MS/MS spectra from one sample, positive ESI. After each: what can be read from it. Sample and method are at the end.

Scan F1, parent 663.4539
383.141	150	C22H24O4P+
439.203	410	C26H32O4P+
495.266	999	C30H40O4P+
551.328	531	C34H48O4P+
607.391	424	C38H56O4P+
663.454	233	precursor
Assignment: C42H63O4P, seen as [M+H]+. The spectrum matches Tris(2,4-di-tert-butylphenyl)phosphate, CC(C)(C)c1ccc(OP(=O)(Oc2ccc(C(C)(C)C)cc2C(C)(C)C)Oc2ccc(C(C)(C)C)cc2C(C)(C)C)c(C(C)(C)C)c1 (MSI level 2). tR 728 s.

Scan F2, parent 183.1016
95.085	305	C7H11+
109.065	100	C7H9O+
109.101	113	C8H13+
113.060	138	C6H9O2+
113.964	146
119.086	103	C9H11+
123.080	999
123.117	89
125.096	75	C8H13O+
137.096	276	C9H13O+
154.990	77
165.091	181	C10H13O2+
165.128	74
183.102	383	precursor
Assignment: C10H15O3+; most likely C10H14O3 as [M+H]+. No structure assigned. tR 669 s.

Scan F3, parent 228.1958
67.054	221	C5H7+
69.070	222	C5H9+
81.070	412	C6H9+
83.085	527	C6H11+
95.085	999	C7H11+
97.101	371	C7H13+
109.101	673	C8H13+
133.101	167	C10H13+
175.148	909	C13H19+
193.159	537	C13H21O+
202.078	899
203.081	171
211.169	325	C13H23O2+
228.195	407	precursor
Assignment: Ion formula C13H26NO2+; adduct and structure open. tR 533 s.

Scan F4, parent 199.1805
55.979	43
74.096	999	C4H12N+
83.049	45	C5H7O+
85.029	53
100.076	366	C5H10NO+
121.101	61	C9H13+
123.081	45
125.003	48
132.959	66
139.075	75
141.055	61
176.013	45
181.086	43
199.180	992	precursor
Assignment: C11H23N2O+; most likely C11H22N2O as [M+H]+. No structure assigned. tR 32 s.
Candidates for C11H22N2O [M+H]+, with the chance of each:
- 24% 3-cyclohexyl-1,1-diethylurea, CCN(CC)C(=O)NC1CCCCC1
- 6% 3-(cyclopentylmethyl)-1,1-diethylurea, CCN(CC)C(=O)NCC1CCCC1
- 70% not listed

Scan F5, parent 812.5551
85.101	56	C6H13+
95.085	71	C7H11+
202.078	243
239.237	83	C16H31O+
313.274	999	C19H37O3+
465.252	66	C22H41O8S+
539.288	167	C25H47O10S+
551.503	494	C35H67O4+
Assignment: [M+NH4]+ of SQDG 16:0_16:0, C41H78O12S (rule-based lipid annotation). tR 722 s.

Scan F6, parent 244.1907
81.070	48	C6H9+
83.086	44	C6H11+
163.148	115	C12H19+
180.175	156	C12H22N+
181.159	59	C12H21O+
198.185	59	C12H24NO+
202.078	58
208.170	43	C13H22NO+
226.180	999	C13H24NO2+
Assignment: C13H26NO3+; most likely C13H25NO3 as [M+H]+. No structure assigned. tR 408 s.
Candidates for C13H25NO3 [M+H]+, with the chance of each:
- 21% 13-amino-13-oxotridecanoic acid, NC(=O)CCCCCCCCCCCC(=O)O (in silico)
- 79% not listed

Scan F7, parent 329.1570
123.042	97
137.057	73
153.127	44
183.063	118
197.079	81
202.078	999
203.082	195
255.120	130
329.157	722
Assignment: Unassigned. tR 701 s.

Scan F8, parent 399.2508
55.054	100	C4H7+
57.070	386	C4H9+
59.049	60	C3H7O+
83.086	219	C6H11+
98.984	87	H4O4P+
101.096	356	C6H13O+
143.010	126	C2H8O5P+
199.073	999	C6H16O5P+
202.078	121
299.162	677	C12H28O6P+
399.251	206	precursor
Assignment: Tri(butoxyethyl)phosphate, CCCCOCCOP(=O)(OCCOCCCC)OCCOCCCC; C18H39O7P, [M+H]+. No standard was run. Class: Organic phosphoric acids and derivatives. tR 600 s.
Candidates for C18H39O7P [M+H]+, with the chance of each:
- 97% Tri(butoxyethyl)phosphate, CCCCOCCOP(=O)(OCCOCCCC)OCCOCCCC
- 3% not listed

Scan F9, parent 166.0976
84.044	53	C4H6NO+
124.076	139	C7H10NO+
124.087	992	C6H10N3+
125.071	91	C6H9N2O+
125.082	57
138.092	67
148.112	56
152.071	73
166.098	999	precursor
Assignment: C8H12N3O+; most likely C8H11N3O as [M+H]+. No structure assigned. tR 684 s.
Candidates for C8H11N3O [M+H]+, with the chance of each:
- 8% N-(2,5-dimethylpyrimidin-4-yl)acetamide, CC(=O)Nc1nc(C)ncc1C (in silico)
- 6% N-(2,6-dimethylpyrimidin-4-yl)acetamide, CC(=O)Nc1cc(C)nc(C)n1 (in silico)
- 6% N-(4,6-dimethylpyrimidin-2-yl)acetamide, CC(=O)Nc1nc(C)cc(C)n1
- 80% not listed

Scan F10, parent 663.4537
202.078	576
203.083	86
327.079	42
383.141	184	C22H24O4P+
439.203	538	C26H32O4P+
495.266	999	C30H40O4P+
551.329	440	C34H48O4P+
607.391	354	C38H56O4P+
663.457	296	precursor
Assignment: C42H63O4P, [M+H]+: Tris(2,4-di-tert-butylphenyl)phosphate or an isomer (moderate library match). CC(C)(C)c1ccc(OP(=O)(Oc2ccc(C(C)(C)C)cc2C(C)(C)C)Oc2ccc(C(C)(C)C)cc2C(C)(C)C)c(C(C)(C)C)c1. tR 675 s.

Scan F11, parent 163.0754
45.033	85	C2H5O+
47.914	63
93.070	136	C7H9+
95.086	74
105.033	702	C7H5O+
105.070	104	C8H9+
107.085	296	C8H11+
117.070	72	C9H9+
121.065	84	C8H9O+
121.101	366
135.081	184	C9H11O+
135.117	183
145.101	380
163.075	999	precursor
Assignment: Ion formula C10H11O2+; adduct and structure open. tR 601 s.
Candidates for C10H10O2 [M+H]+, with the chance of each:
- 20% Allyl benzoate, C=CCOC(=O)c1ccccc1
- 10% Benzoylacetone, CC(=O)CC(=O)c1ccccc1
- 6% cyclopropyl benzoate, O=C(OC1CC1)c1ccccc1
- 64% not listed

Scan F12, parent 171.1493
46.065	150	C2H8N+
72.044	150	C3H6NO+
83.086	69	C6H11+
89.071	359	C3H9N2O+
89.960	84
111.044	41
111.080	39	C7H11O+
112.976	221
117.955	37
125.096	38	C8H13O+
147.945	32
148.019	42
153.055	26
171.149	999	precursor
Assignment: C9H19N2O+; most likely C9H18N2O as [M+H]+. No structure assigned. tR 43 s.

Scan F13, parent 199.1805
74.096	999	C4H12N+
100.076	354	C5H10NO+
114.971	41
121.101	52	C9H13+
125.002	70
139.075	63
158.003	46
176.013	49
181.086	59
199.180	886	precursor
Assignment: C11H23N2O+; most likely C11H22N2O as [M+H]+. No structure assigned. Class: Organic carbonic acids and derivatives. tR 74 s.
Candidates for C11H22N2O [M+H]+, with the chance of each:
- 25% 3-cyclohexyl-1,1-diethylurea, CCN(CC)C(=O)NC1CCCCC1
- 6% 3-(cyclopentylmethyl)-1,1-diethylurea, CCN(CC)C(=O)NCC1CCCC1
- 69% not listed

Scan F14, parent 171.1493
46.065	141	C2H8N+
55.054	29	C4H7+
72.044	130	C3H6NO+
83.086	66	C6H11+
89.071	321	C3H9N2O+
111.044	44
111.080	57	C7H11O+
125.059	25
125.096	23	C8H13O+
129.934	22
147.945	81
148.019	35
153.055	24
171.149	999	precursor
Assignment: C9H19N2O+; most likely C9H18N2O as [M+H]+. No structure assigned. tR 13 s.
Candidates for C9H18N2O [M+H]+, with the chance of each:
- 44% 3-Cyclohexyl-1,1-dimethylurea, CN(C)C(=O)NC1CCCCC1
- 56% not listed

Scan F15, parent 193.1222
82.038	165
107.960	226
116.989	167
123.080	226
133.101	382	C10H13+
147.117	288	C11H15+
151.112	334	C10H15O+
157.101	197	C12H13+
175.112	446	C12H15O+
178.991	180
193.123	999	precursor
Assignment: Ion formula C12H17O2+; adduct and structure open. tR 177 s.

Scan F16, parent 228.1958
67.054	196	C5H7+
69.070	195	C5H9+
81.070	381	C6H9+
83.086	480	C6H11+
95.086	999	C7H11+
97.101	341	C7H13+
109.101	684	C8H13+
133.101	190	C10H13+
151.148	163	C11H19+
175.148	866	C13H19+
193.159	520	C13H21O+
202.078	362
211.169	287	C13H23O2+
228.196	510	precursor
Assignment: Ion formula C13H26NO2+; adduct and structure open. tR 455 s.

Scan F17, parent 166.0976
80.948	42
84.044	42	C4H6NO+
124.087	999	C6H10N3+
125.071	103	C6H9N2O+
125.082	70
138.091	53
152.071	76
166.098	967	precursor
Assignment: C8H12N3O+; most likely C8H11N3O as [M+H]+. No structure assigned. Class: Organonitrogen compounds. tR 721 s.
Candidates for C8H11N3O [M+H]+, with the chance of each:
- 8% N-(2,5-dimethylpyrimidin-4-yl)acetamide, CC(=O)Nc1nc(C)ncc1C (in silico)
- 6% N-(2,6-dimethylpyrimidin-4-yl)acetamide, CC(=O)Nc1cc(C)nc(C)n1 (in silico)
- 6% N-(4,6-dimethylpyrimidin-2-yl)acetamide, CC(=O)Nc1nc(C)cc(C)n1
- 80% not listed

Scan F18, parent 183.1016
95.086	308	C7H11+
105.033	153	C7H5O+
109.065	140	C7H9O+
109.101	121	C8H13+
113.060	120	C6H9O2+
113.964	291
123.080	999
123.117	109
131.974	174
137.096	315	C9H13O+
141.959	121
159.969	153
165.091	188	C10H13O2+
183.102	487	precursor
Assignment: C10H15O3+; most likely C10H14O3 as [M+H]+. No structure assigned. tR 644 s.

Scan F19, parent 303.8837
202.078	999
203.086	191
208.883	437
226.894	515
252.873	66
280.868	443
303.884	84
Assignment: Not annotated. tR 161 s.

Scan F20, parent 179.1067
43.018	47	C2H3O+
109.101	52	C8H13+
119.086	67	C9H11+
121.065	65	C8H9O+
121.101	76	C9H13+
127.980	66
133.101	135	C10H13+
136.088	48
137.096	490	C9H13O+
151.112	71	C10H15O+
155.934	44
155.975	260
161.096	137	C11H13O+
179.107	999	precursor
Assignment: Ion formula C11H15O2+; adduct and structure open. tR 417 s.

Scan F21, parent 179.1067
43.018	91	C2H3O+
92.905	55
114.971	59
117.960	56
119.085	81	C9H11+
121.065	69	C8H9O+
121.101	95	C9H13+
123.081	58
127.980	61
133.101	168	C10H13+
137.096	443	C9H13O+
155.975	397
161.096	173	C11H13O+
179.107	999	precursor
Assignment: Ion formula C11H15O2+; adduct and structure open. tR 337 s.

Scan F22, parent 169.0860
43.018	58	C2H3O+
81.070	200	C6H9+
95.086	75	C7H11+
109.065	999	C7H9O+
111.044	203	C6H7O2+
111.092	55
123.080	376
127.076	69	C7H11O2+
141.091	56	C8H13O2+
151.075	51	C9H11O2+
169.086	374	precursor
Assignment: C9H13O3+; most likely C9H12O3 as [M+H]+. No structure assigned. tR 68 s.
Candidates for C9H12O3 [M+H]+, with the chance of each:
- 14% 3-methyl-2-(3-oxobutyl)-2H-furan-5-one, CC(=O)CCC1OC(=O)C=C1C
- 14% 3,5-dimethyl-5-(2-oxopropyl)furan-2-one, CC(=O)CC1(C)C=C(C)C(=O)O1
- 5% CC(=O)CCC1=C(C)COC1=O (in silico)
- 67% not listed

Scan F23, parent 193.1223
105.070	221	C8H9+
107.960	205
109.065	143	C7H9O+
109.101	162	C8H13+
123.081	151
125.964	171
133.101	316	C10H13+
135.081	236	C9H11O+
147.117	207	C11H15+
151.075	187	C9H11O2+
151.112	627	C10H15O+
175.112	324	C12H15O+
178.991	156
193.122	999	precursor
Assignment: Ion formula C12H17O2+; adduct and structure open. tR 300 s.

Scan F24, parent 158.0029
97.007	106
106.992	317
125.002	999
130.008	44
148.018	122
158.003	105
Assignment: No annotation. tR 310 s.

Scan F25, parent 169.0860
81.070	258	C6H9+
109.065	999	C7H9O+
111.044	126	C6H7O2+
111.092	69
123.080	385
123.117	51
127.075	85	C7H11O2+
127.972	50
141.091	92	C8H13O2+
145.982	43
151.076	75	C9H11O2+
169.086	390	precursor
Assignment: C9H13O3+; most likely C9H12O3 as [M+H]+. No structure assigned. tR 8 s.
Candidates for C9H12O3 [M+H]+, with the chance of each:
- 27% 3-methyl-2-(3-oxobutyl)-2H-furan-5-one, CC(=O)CCC1OC(=O)C=C1C
- 14% 3,5-dimethyl-5-(2-oxopropyl)furan-2-one, CC(=O)CC1(C)C=C(C)C(=O)O1
- 5% CC(=O)CCC1=C(C)COC1=O (in silico)
- 54% not listed

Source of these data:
Instrument: Orbitrap Exploris 480
Run type: blank
Method: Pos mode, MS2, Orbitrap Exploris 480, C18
Data set: DOM Interlab Ring Trial LCMS - Lab 26
